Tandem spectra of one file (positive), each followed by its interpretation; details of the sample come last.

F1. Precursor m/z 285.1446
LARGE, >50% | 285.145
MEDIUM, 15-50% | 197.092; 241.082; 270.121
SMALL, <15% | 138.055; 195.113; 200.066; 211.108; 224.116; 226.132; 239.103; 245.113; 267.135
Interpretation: Palythene, C13H20N2O5, [M+H]+, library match (level 2). SMILES CC=CNC1=C(OC)C(=NCC(=O)O)CC(O)(CO)C1 Alternative with the same formula: CCC=NC1=C(OC)C(=NCC(=O)O)CC(O)(CO)C1. tR 1.4 min.
Fragment ions: 138.055 = C7H8NO2+; 195.113 = C10H15N2O2+; 197.092 = C9H13N2O3+; 226.132 = C11H18N2O3+•; 239.103 = C11H15N2O4+; 241.082 = C10H13N2O5+; 267.135 = C13H19N2O4+; 270.121 = C12H18N2O5+•; 285.145 = C13H21N2O5+ (precursor)

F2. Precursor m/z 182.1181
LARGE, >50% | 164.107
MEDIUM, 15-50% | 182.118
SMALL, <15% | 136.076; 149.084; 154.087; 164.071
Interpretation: No annotation. tR 3.1 min.

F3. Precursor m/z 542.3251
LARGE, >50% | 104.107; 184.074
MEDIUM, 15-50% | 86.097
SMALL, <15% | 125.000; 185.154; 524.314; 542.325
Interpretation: LPC 20:5, C28H48NO7P, [M+H]+; lysophosphatidylcholine by its class-specific fragments. The chain is known only by its carbons and double bonds. tR 9.8 min.
Fragment ions: 86.097 = C5H12N+; 104.107 = C5H14NO+; 125.000 = C2H6O4P+; 184.074 = C5H15NO4P+; 524.314 = C28H47NO6P+; 542.325 = C28H49NO7P+ (precursor)

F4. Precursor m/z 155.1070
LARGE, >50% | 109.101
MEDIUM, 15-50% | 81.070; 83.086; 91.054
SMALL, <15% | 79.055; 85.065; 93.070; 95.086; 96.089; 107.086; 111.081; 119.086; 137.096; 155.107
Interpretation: C9H14O2, [M+H]+: FA 9:2 or an isomer (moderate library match). Double-bond position and branching are not determined. tR 5.8 min.
Fragment ions: 79.055 = C6H7+; 81.070 = C6H9+; 83.086 = C6H11+; 85.065 = C5H9O+; 91.054 = C7H7+; 93.070 = C7H9+; 95.086 = C7H11+; 107.086 = C8H11+; 109.101 = C8H13+; 111.081 = C7H11O+; 119.086 = C9H11+; 137.096 = C9H13O+; 155.107 = C9H15O2+ (precursor)

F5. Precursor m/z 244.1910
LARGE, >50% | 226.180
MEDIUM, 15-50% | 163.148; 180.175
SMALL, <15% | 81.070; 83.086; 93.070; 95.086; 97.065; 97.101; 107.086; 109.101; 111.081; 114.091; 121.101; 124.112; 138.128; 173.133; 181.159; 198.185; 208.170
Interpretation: N-Undecanoylglycine, C13H25NO3, [M+H]+, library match (level 2). SMILES CCCCCCCCCCC(=O)NCC(=O)O Branching and double-bond position are not determined by this spectrum. tR 7.4 min.
Fragment ions: 81.070 = C6H9+; 83.086 = C6H11+; 95.086 = C7H11+; 97.101 = C7H13+; 107.086 = C8H11+; 111.081 = C7H11O+; 121.101 = C9H13+; 163.148 = C12H19+; 173.133 = C13H17+; 180.175 = C12H22N+; 181.159 = C12H21O+; 198.185 = C12H24NO+; 226.180 = C13H24NO2+

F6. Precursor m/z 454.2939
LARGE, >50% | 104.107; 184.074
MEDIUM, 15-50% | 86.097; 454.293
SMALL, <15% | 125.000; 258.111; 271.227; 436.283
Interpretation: LPC 13:0, C21H44NO7P, [M+H]+; lysophosphatidylcholine by its class-specific fragments. Branching and the place of the chain on the backbone are not determined. tR 9.2 min.
Fragment ions: 86.097 = C5H12N+; 104.107 = C5H14NO+; 125.000 = C2H6O4P+; 184.074 = C5H15NO4P+; 271.227 = C16H31O3+; 436.283 = C21H43NO6P+; 454.293 = C21H45NO7P+ (precursor)

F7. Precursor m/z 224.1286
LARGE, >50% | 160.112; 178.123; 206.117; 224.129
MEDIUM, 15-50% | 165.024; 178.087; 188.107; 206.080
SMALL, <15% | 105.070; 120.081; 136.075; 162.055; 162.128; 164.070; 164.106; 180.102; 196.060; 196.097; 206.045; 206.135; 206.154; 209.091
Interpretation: Level 3: C12H17NO3 | [M+H]+ | CC(O)CNC(Cc1ccccc1)C(=O)O or isomer. tR 2.3 min.
Fragment ions: 105.070 = C8H9+; 120.081 = C8H10N+; 160.112 = C11H14N+; 178.123 = C11H16NO+; 206.117 = C12H16NO2+; 224.129 = C12H18NO3+ (precursor)

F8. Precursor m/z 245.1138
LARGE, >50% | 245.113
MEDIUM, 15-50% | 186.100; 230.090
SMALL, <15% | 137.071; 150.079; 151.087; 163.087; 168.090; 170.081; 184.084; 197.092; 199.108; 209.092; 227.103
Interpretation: Neutral formula C10H16N2O5 ([M+H]+); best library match palythine, SMILES COC1C(=N)CC(O)(CO)CC1=NCC(=O)O. No standard was run, so an isomer is possible. tR 0.8 min.
Fragment ions: 137.071 = C7H9N2O+; 151.087 = C8H11N2O+; 163.087 = C9H11N2O+; 170.081 = C8H12NO3+; 197.092 = C9H13N2O3+; 199.108 = C9H15N2O3+; 209.092 = C10H13N2O3+; 227.103 = C10H15N2O4+; 230.090 = C9H14N2O5+•; 245.113 = C10H17N2O5+ (precursor)

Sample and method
Source given for the study: environmental samples
MS platform: Q Exactive
Sample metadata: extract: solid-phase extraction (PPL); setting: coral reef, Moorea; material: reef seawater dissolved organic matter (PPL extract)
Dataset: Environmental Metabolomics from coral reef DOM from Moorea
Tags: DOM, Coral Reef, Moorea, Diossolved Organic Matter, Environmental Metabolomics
